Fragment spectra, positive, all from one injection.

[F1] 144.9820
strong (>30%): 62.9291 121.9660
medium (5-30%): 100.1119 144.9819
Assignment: Unassigned. Observed at 8.2 min.

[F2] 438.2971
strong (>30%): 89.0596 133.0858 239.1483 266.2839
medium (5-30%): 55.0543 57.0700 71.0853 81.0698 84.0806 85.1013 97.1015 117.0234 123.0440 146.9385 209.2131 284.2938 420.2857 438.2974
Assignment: [M+H]+ of C21H44NO6P. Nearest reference: LPE O-16:1; the fit is partial. Belongs to ether lysophosphatidylethanolamine. Observed at 8.4 min.
Annotated peaks: 85.1013 C6H13+ | 266.2839 C18H36N+ (C3H9O6P lost) | 284.2938 C18H38NO+ (C3H7O5P lost) | 438.2974 C21H45NO6P+ precursor

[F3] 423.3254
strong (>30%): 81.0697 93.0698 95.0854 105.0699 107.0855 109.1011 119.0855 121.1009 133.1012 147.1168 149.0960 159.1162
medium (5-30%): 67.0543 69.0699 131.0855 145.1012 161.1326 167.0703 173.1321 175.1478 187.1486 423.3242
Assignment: Ion formula C29H43O2+; adduct and structure open. (p = 0.97). Observed at 8.0 min.
Annotated peaks: 67.0543 C5H7+ | 69.0699 C5H9+ | 81.0697 C6H9+ | 93.0698 C7H9+ | 95.0854 C7H11+ | 105.0699 C8H9+ | 107.0855 C8H11+ | 109.1011 C8H13+ | 119.0855 C9H11+ | 121.1009 C9H13+ | 131.0855 C10H11+ | 133.1012 C10H13+ | 145.1012 C11H13+ | 147.1168 C11H15+ | 149.0960 C10H13O+ | 159.1162 C12H15+ | 161.1326 C12H17+ | 173.1321 C13H17+ | 175.1478 C13H19+ | 187.1486 C14H19+ | 423.3242 C29H43O2+ precursor

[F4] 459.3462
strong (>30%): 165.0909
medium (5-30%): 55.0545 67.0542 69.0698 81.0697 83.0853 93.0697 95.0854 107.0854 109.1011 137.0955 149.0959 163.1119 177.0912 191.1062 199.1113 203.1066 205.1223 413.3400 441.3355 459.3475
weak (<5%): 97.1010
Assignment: Ion formula C29H47O4+; adduct and structure open. Likely class: Prenol lipids. (p = 1.00). Observed at 8.4 min.
Annotated peaks: 55.0545 C4H7+ | 67.0542 C5H7+ | 69.0698 C5H9+ | 81.0697 C6H9+ | 83.0853 C6H11+ | 93.0697 C7H9+ | 95.0854 C7H11+ | 97.1010 C7H13+ | 107.0854 C8H11+ | 109.1011 C8H13+ | 137.0955 C9H13O+ | 149.0959 C10H13O+ | 163.1119 C11H15O+ | 165.0909 C10H13O2+ | 177.0912 C11H13O2+ | 191.1062 C12H15O2+ | 199.1113 C14H15O+ | 203.1066 C13H15O2+ | 205.1223 C13H17O2+ | 413.3400 C28H45O2+ (CH2O2 lost) | 441.3355 C29H45O3+ (H2O lost) | 459.3475 C29H47O4+ precursor

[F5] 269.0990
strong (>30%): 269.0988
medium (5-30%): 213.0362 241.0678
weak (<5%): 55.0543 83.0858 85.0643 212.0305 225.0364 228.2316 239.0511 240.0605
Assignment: Level 3: C17H16OS | [M+H]+ | 2,4-Diethyl-thioxanthen-9-one or isomer | CCc1cc(CC)c2sc3ccccc3c(=O)c2c1. Observed at 8.2 min.
Annotated peaks: 213.0362 C13H9OS+ (C4H8 lost) | 225.0364 C14H9OS+ (C3H8 lost) | 240.0605 C15H12OS+• | 241.0678 C15H13OS+ (C2H4 lost) | 269.0988 C17H17OS+ precursor

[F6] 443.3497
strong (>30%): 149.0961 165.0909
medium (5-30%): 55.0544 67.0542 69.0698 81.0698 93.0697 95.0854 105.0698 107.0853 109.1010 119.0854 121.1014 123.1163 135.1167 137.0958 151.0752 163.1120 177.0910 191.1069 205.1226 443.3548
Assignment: Ion formula C29H47O3+; adduct and structure open. Likely class: Prenol lipids. (p = 1.00). Observed at 7.9 min.
Annotated peaks: 55.0544 C4H7+ | 67.0542 C5H7+ | 69.0698 C5H9+ | 81.0698 C6H9+ | 93.0697 C7H9+ | 95.0854 C7H11+ | 105.0698 C8H9+ | 107.0853 C8H11+ | 109.1010 C8H13+ | 119.0854 C9H11+ | 121.1014 C9H13+ | 123.1163 C9H15+ | 135.1167 C10H15+ | 137.0958 C9H13O+ | 149.0961 C10H13O+ | 151.0752 C9H11O2+ | 163.1120 C11H15O+ | 165.0909 C10H13O2+ | 177.0910 C11H13O2+ | 191.1069 C12H15O2+ | 205.1226 C13H17O2+ | 443.3548 C29H47O3+ precursor
Chance of each structure: 13'-carboxy-alpha-tocopherol, Cc1c(C)c2c(c(C)c1O)CCC(C)(CCCC(C)CCCC(C)CCCC(C)C(=O)O)O2 as [M+H-H2O]+ (14%) | CC(C)=CCCC(C)=CCCC(C)=CCCC(C)(O)CCc1c(C)c(O)c(C)c(C)c1O as [M+H]+ (13%) | other (73%)

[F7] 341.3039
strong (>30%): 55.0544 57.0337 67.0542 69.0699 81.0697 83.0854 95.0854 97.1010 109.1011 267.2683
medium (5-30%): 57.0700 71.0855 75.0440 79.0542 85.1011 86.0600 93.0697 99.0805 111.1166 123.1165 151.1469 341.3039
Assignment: Ion formula C21H41O3+; adduct and structure open. (p = 1.00). Observed at 8.1 min.
Annotated peaks: 55.0544 C4H7+ | 57.0337 C3H5O+ | 57.0700 C4H9+ | 67.0542 C5H7+ | 69.0699 C5H9+ | 71.0855 C5H11+ | 75.0440 C3H7O2+ | 79.0542 C6H7+ | 81.0697 C6H9+ | 83.0854 C6H11+ | 85.1011 C6H13+ | 93.0697 C7H9+ | 95.0854 C7H11+ | 97.1010 C7H13+ | 99.0805 C6H11O+ | 109.1011 C8H13+ | 111.1166 C8H15+ | 123.1165 C9H15+ | 267.2683 C18H35O+ (C3H6O2 lost) | 341.3039 C21H41O3+ precursor
Chance of each structure for C21H40O3 [M+H]+: (2-heptadec-8-enyl-1,3-dioxolan-4-yl)methanol, CCCCCCCCC=CCCCCCCCC1OCC(CO)O1 (14%) | other (86%)

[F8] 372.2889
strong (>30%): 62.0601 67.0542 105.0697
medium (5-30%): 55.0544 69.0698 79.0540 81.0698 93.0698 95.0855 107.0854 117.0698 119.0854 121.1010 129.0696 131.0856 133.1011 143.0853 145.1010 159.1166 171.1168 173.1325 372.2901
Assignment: Fragments are those of a N-acylethanolamine. Mass fits NAE 22:6, C24H37NO2, as [M+H]+. Observed at 7.9 min.
Annotated peaks: 55.0544 C4H7+ | 62.0601 C2H8NO+ | 67.0542 C5H7+ | 69.0698 C5H9+ | 79.0540 C6H7+ | 81.0698 C6H9+ | 93.0698 C7H9+ | 95.0855 C7H11+ | 105.0697 C8H9+ | 107.0854 C8H11+ | 117.0698 C9H9+ | 119.0854 C9H11+ | 121.1010 C9H13+ | 129.0696 C10H9+ | 131.0856 C10H11+ | 133.1011 C10H13+ | 143.0853 C11H11+ | 145.1010 C11H13+ | 159.1166 C12H15+ | 171.1168 C13H15+ | 173.1325 C13H17+ (C11H21NO2 lost) | 372.2901 C24H38NO2+ precursor

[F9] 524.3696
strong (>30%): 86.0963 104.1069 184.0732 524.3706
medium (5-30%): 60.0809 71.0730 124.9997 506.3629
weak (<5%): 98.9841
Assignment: Lipid: LPC 18:0 (C26H54NO7P, [M+H]+). Observed at 8.1 min.
Annotated peaks: 60.0809 C3H10N+ | 86.0963 C5H12N+ | 98.9841 H4O4P+ | 104.1069 C5H14NO+ | 124.9997 C2H6O4P+ | 184.0732 C5H15NO4P+ | 524.3706 C26H55NO7P+ precursor

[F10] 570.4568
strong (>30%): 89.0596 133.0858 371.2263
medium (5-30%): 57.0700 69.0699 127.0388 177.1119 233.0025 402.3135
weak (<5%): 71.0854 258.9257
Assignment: Likely formula C29H60O9 ([M+NH4]+, ion C29H64NO9+). Likely class: Organooxygen compounds. (p = 0.93). Observed at 8.4 min.
Annotated peaks: 57.0700 C4H9+ | 69.0699 C5H9+ | 71.0854 C5H11+ | 89.0596 C4H9O2+ | 127.0388 C6H7O3+ | 133.0858 C6H13O3+ | 177.1119 C8H17O4+ | 371.2263 C16H35O9+ (C13H29N lost)
Chance of each structure for C29H60O9 [M+NH4]+: CCCCCCCCCCCC(C)OCCOCCOCCOCCOCCOCCOCCOCCO (26%) | CCCCCCCCCCCCCOCCOCCOCCOCCOCCOCCOCCOCCO (14%) | CCCCCCCCCCC(CC)OCCOCCOCCOCCOCCOCCOCCOCCO (in silico) (4%) | CCCCCCC(CCCCCC)OCCOCCOCCOCCOCCOCCOCCOCCO (in silico) (3%) | other (53%)

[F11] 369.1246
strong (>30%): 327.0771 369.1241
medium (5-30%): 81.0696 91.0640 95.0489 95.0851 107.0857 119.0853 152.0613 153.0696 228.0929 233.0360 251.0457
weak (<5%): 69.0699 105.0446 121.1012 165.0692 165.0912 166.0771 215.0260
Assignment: Likely formula C21H21O4P ([M+H]+, ion C21H22O4P+). Likely class: Organic phosphoric acids and derivatives. (p = 0.95). Observed at 7.9 min.
Annotated peaks: 69.0699 C5H9+ | 81.0696 C6H9+ | 95.0489 C6H7O+ | 95.0851 C7H11+ | 107.0857 C8H11+ | 119.0853 C9H11+ | 121.1012 C9H13+ | 152.0613 C12H8+• | 153.0696 C12H9+ | 165.0692 C13H9+ | 233.0360 C12H10O3P+ (C9H12O lost) | 251.0457 C12H12O4P+ (C9H10 lost) | 327.0771 C18H16O4P+ (C3H6 lost) | 369.1241 C21H22O4P+ precursor
Chance of each structure for C21H21O4P [M+H]+: 2-Isopropylphenyl diphenyl phosphate, CC(C)c1ccccc1OP(=O)(Oc1ccccc1)Oc1ccccc1 (30%) | diphenyl (4-propan-2-ylphenyl) phosphate, CC(C)c1ccc(OP(=O)(Oc2ccccc2)Oc2ccccc2)cc1 (19%) | diphenyl (3-propan-2-ylphenyl) phosphate, CC(C)c1cccc(OP(=O)(Oc2ccccc2)Oc2ccccc2)c1 (3%) | other (48%)

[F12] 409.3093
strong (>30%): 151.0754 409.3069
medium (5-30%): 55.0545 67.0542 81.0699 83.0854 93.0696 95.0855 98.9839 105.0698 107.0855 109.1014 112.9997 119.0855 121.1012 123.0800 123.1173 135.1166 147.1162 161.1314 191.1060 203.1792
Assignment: Ion formula C28H41O2+; adduct and structure open. (p = 1.00). Observed at 8.3 min.
Annotated peaks: 55.0545 C4H7+ | 67.0542 C5H7+ | 81.0699 C6H9+ | 83.0854 C6H11+ | 93.0696 C7H9+ | 95.0855 C7H11+ | 105.0698 C8H9+ | 107.0855 C8H11+ | 109.1014 C8H13+ | 119.0855 C9H11+ | 121.1012 C9H13+ | 123.0800 C8H11O+ | 123.1173 C9H15+ | 135.1166 C10H15+ | 147.1162 C11H15+ | 151.0754 C9H11O2+ | 161.1314 C12H17+ | 191.1060 C12H15O2+ | 203.1792 C15H23+ | 409.3069 C28H41O2+ precursor

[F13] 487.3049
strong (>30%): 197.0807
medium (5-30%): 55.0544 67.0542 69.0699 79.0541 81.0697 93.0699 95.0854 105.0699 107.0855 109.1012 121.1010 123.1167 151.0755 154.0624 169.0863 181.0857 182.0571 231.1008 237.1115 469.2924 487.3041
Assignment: Ion formula C29H43O6+; adduct and structure open. Likely class: Prenol lipids. (p = 0.99). Observed at 8.3 min.
Annotated peaks: 55.0544 C4H7+ | 67.0542 C5H7+ | 69.0699 C5H9+ | 79.0541 C6H7+ | 81.0697 C6H9+ | 93.0699 C7H9+ | 95.0854 C7H11+ | 105.0699 C8H9+ | 107.0855 C8H11+ | 109.1012 C8H13+ | 121.1010 C9H13+ | 123.1167 C9H15+ | 151.0755 C9H11O2+ | 154.0624 C8H10O3+• | 169.0863 C9H13O3+ | 181.0857 C10H13O3+ | 197.0807 C10H13O4+ | 231.1008 C14H15O3+ | 237.1115 C13H17O4+ | 469.2924 C29H41O5+ (H2O lost) | 487.3041 C29H43O6+ precursor

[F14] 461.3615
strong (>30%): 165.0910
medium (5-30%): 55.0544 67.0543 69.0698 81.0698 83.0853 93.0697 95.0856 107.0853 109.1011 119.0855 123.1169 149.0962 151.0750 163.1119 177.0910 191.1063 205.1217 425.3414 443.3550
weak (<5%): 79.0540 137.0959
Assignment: Ion formula C29H49O4+; adduct and structure open. Likely class: Prenol lipids. (p = 1.00). Observed at 7.9 min.
Annotated peaks: 55.0544 C4H7+ | 67.0543 C5H7+ | 69.0698 C5H9+ | 79.0540 C6H7+ | 81.0698 C6H9+ | 83.0853 C6H11+ | 93.0697 C7H9+ | 95.0856 C7H11+ | 107.0853 C8H11+ | 109.1011 C8H13+ | 119.0855 C9H11+ | 123.1169 C9H15+ | 137.0959 C9H13O+ | 149.0962 C10H13O+ | 151.0750 C9H11O2+ | 163.1119 C11H15O+ | 165.0910 C10H13O2+ | 177.0910 C11H13O2+ | 191.1063 C12H15O2+ | 205.1217 C13H17O2+ | 425.3414 C29H45O2+ (2 H2O lost)

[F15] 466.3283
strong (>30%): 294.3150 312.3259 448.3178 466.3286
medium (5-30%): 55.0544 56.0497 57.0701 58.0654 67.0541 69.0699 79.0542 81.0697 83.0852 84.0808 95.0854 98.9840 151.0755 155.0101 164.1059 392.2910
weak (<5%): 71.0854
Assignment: Likely formula C23H48NO6P ([M+H]+, ion C23H49NO6P+). Likely class: Glycerophospholipids. (p = 0.96). Observed at 8.3 min.
Annotated peaks: 55.0544 C4H7+ | 56.0497 C3H6N+ | 57.0701 C4H9+ | 58.0654 C3H8N+ | 67.0541 C5H7+ | 69.0699 C5H9+ | 71.0854 C5H11+ | 79.0542 C6H7+ | 81.0697 C6H9+ | 83.0852 C6H11+ | 84.0808 C5H10N+ | 95.0854 C7H11+ | 98.9840 H4O4P+ | 151.0755 C9H11O2+ | 155.0101 C3H8O5P+ | 164.1059 C10H14NO+ | 294.3150 C20H40N+ (C3H9O6P lost) | 312.3259 C20H42NO+ (C3H7O5P lost) | 392.2910 C20H43NO4P+ (C3H6O2 lost) | 448.3178 C23H47NO5P+ (H2O lost) | 466.3286 C23H49NO6P+ precursor

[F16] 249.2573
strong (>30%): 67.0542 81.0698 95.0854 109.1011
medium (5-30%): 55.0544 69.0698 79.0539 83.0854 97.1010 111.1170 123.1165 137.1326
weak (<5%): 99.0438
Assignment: Ion formula C18H33+; adduct and structure open. (p = 1.00). Observed at 8.2 min.
Annotated peaks: 55.0544 C4H7+ (C14H26 lost) | 67.0542 C5H7+ (C13H26 lost) | 69.0698 C5H9+ (C13H24 lost) | 79.0539 C6H7+ (C12H26 lost) | 81.0698 C6H9+ (C12H24 lost) | 83.0854 C6H11+ (C12H22 lost) | 95.0854 C7H11+ (C11H22 lost) | 97.1010 C7H13+ (C11H20 lost) | 109.1011 C8H13+ (C10H20 lost) | 111.1170 C8H15+ (C10H18 lost) | 123.1165 C9H15+ (C9H18 lost) | 137.1326 C10H17+ (C8H16 lost)

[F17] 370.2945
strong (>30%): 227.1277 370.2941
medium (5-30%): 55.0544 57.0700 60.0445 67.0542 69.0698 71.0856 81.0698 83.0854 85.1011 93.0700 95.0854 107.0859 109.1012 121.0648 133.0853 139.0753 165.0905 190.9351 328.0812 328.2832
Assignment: Ion formula C21H40NO4+; adduct and structure open. (p = 0.99). Observed at 7.9 min.
Annotated peaks: 55.0544 C4H7+ | 57.0700 C4H9+ | 60.0445 C2H6NO+ | 67.0542 C5H7+ | 69.0698 C5H9+ | 71.0856 C5H11+ | 81.0698 C6H9+ | 83.0854 C6H11+ | 85.1011 C6H13+ | 93.0700 C7H9+ | 95.0854 C7H11+ | 107.0859 C8H11+ | 109.1012 C8H13+ | 121.0648 C8H9O+ | 139.0753 C8H11O2+ | 165.0905 C10H13O2+ | 227.1277 C12H19O4+ (C9H21N lost) | 328.2832 C19H38NO3+ (C2H2O lost) | 370.2941 C21H40NO4+ precursor

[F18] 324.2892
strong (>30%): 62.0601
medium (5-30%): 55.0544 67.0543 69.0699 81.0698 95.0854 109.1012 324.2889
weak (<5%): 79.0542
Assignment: [M+H]+ of NAE 18:2, C20H37NO2. (p = 0.99). Observed at 8.0 min.
Annotated peaks: 55.0544 C4H7+ | 62.0601 C2H8NO+ | 67.0543 C5H7+ | 69.0699 C5H9+ | 79.0542 C6H7+ | 81.0698 C6H9+ | 95.0854 C7H11+ | 109.1012 C8H13+ | 324.2889 C20H38NO2+ precursor

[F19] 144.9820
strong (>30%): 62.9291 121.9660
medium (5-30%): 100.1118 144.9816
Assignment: Unassigned. Observed at 8.2 min.

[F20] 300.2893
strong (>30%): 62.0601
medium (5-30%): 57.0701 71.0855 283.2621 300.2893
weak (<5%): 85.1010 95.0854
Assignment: [M+H]+ of Palmitoylethanolamide (C18H37NO2); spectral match. O=C(CCCCCCCCCCCCCCC)NCCO The spectrum does not place double bonds or branches. (Carboximidic acids and derivatives). Observed at 8.2 min.
Annotated peaks: 57.0701 C4H9+ | 62.0601 C2H8NO+ | 71.0855 C5H11+ | 85.1010 C6H13+ | 95.0854 C7H11+ | 283.2621 C18H35O2+ (NH3 lost) | 300.2893 C18H38NO2+ precursor

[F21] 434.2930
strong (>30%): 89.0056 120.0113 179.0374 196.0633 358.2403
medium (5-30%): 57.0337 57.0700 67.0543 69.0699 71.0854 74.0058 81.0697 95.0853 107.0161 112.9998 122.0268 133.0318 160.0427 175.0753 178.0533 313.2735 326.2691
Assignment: Likely formula C22H43NO5S ([M+H]+, ion C22H44NO5S+). Likely class: Carboxylic acids and derivatives. (p = 0.98). Observed at 7.9 min.
Annotated peaks: 57.0337 C3H5O+ | 57.0700 C4H9+ | 67.0543 C5H7+ | 69.0699 C5H9+ | 71.0854 C5H11+ | 74.0058 C2H4NS+ | 81.0697 C6H9+ | 89.0056 C3H5OS+ | 95.0853 C7H11+ | 107.0161 C3H7O2S+ | 120.0113 C3H6NO2S+ | 122.0268 C3H8NO2S+ | 133.0318 C5H9O2S+ | 160.0427 C6H10NO2S+ | 175.0753 C11H11O2+ | 178.0533 C6H12NO3S+ | 179.0374 C6H11O4S+ | 196.0633 C6H14NO4S+ | 313.2735 C19H37O3+ (C3H7NO2S lost) | 326.2691 C19H36NO3+ (C3H8O2S lost) | 358.2403 C19H36NO3S+ (C3H8O2 lost)
Chance of each structure for C22H43NO5S [M+H]+: CCCCCCCCCCCCCCCC(=O)NC(CSCC(O)CO)C(=O)O (50%) | CCCCCCCCCCCCCCCC(=O)NC(CSC(CO)CO)C(=O)O (9%) | other (41%)

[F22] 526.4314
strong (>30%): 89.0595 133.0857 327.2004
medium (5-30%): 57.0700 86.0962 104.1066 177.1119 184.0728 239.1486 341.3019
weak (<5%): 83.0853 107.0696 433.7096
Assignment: Likely formula C27H56O8 ([M+NH4]+, ion C27H60NO8+). Likely class: Organooxygen compounds. (p = 0.97). Observed at 8.4 min.
Annotated peaks: 57.0700 C4H9+ | 83.0853 C6H11+ | 107.0696 C4H11O3+ | 239.1486 C10H23O6+ | 327.2004 C14H31O8+ (C13H29N lost)
Chance of each structure for C27H56O8 [M+NH4]+: CCCCCCCCCCCCCOCCOCCOCCOCCOCCOCCOCCO (19%) | CCCCCCCCCCCC(C)OCCOCCOCCOCCOCCOCCOCCO (in silico) (10%) | other (71%)

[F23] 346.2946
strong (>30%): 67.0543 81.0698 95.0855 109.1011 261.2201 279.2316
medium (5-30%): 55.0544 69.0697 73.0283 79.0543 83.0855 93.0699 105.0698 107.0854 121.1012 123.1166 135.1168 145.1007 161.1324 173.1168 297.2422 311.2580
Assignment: Likely formula C19H36O4 ([M+NH4]+, ion C19H40NO4+). (p = 0.94). Observed at 7.9 min.
Annotated peaks: 55.0544 C4H7+ | 67.0543 C5H7+ | 69.0697 C5H9+ | 73.0283 C3H5O2+ | 79.0543 C6H7+ | 81.0698 C6H9+ | 83.0855 C6H11+ | 93.0699 C7H9+ | 95.0855 C7H11+ | 105.0698 C8H9+ | 107.0854 C8H11+ | 109.1011 C8H13+ | 121.1012 C9H13+ | 123.1166 C9H15+ | 135.1168 C10H15+ | 145.1007 C11H13+ | 161.1324 C12H17+ (C7H23NO4 lost) | 173.1168 C9H17O3+ (C10H23NO lost) | 261.2201 C18H29O+ (CH11NO3 lost) | 279.2316 C18H31O2+ (CH9NO2 lost) | 297.2422 C18H33O3+ (CH7NO lost) | 311.2580 C19H35O3+ (H2O + NH3 lost)

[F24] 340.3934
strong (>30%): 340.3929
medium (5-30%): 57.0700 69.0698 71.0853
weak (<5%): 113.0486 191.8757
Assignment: Ion formula C23H50N+; adduct and structure open. Likely class: Organonitrogen compounds. (p = 0.93). Observed at 8.0 min.
Annotated peaks: 57.0700 C4H9+ | 69.0698 C5H9+ | 71.0853 C5H11+ | 340.3929 C23H50N+ precursor

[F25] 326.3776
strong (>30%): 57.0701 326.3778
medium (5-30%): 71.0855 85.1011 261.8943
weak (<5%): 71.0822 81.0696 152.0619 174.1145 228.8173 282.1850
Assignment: Ion formula C22H48N+; adduct and structure open. Likely class: Organonitrogen compounds. (p = 0.99). Observed at 7.9 min.
Annotated peaks: 57.0701 C4H9+ | 71.0855 C5H11+ | 85.1011 C6H13+ | 326.3778 C22H48N+ precursor

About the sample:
Sample origin: Mus musculus
Acquired on: Q Exactive
Study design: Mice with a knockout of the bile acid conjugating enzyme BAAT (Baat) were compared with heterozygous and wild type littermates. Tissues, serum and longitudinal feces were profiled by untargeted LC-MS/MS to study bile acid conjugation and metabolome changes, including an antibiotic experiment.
Material: feces
Extract: 70% methanol
Genotype: heterozygous Baat knockout
Title: BAAT knockout mouse metabolome
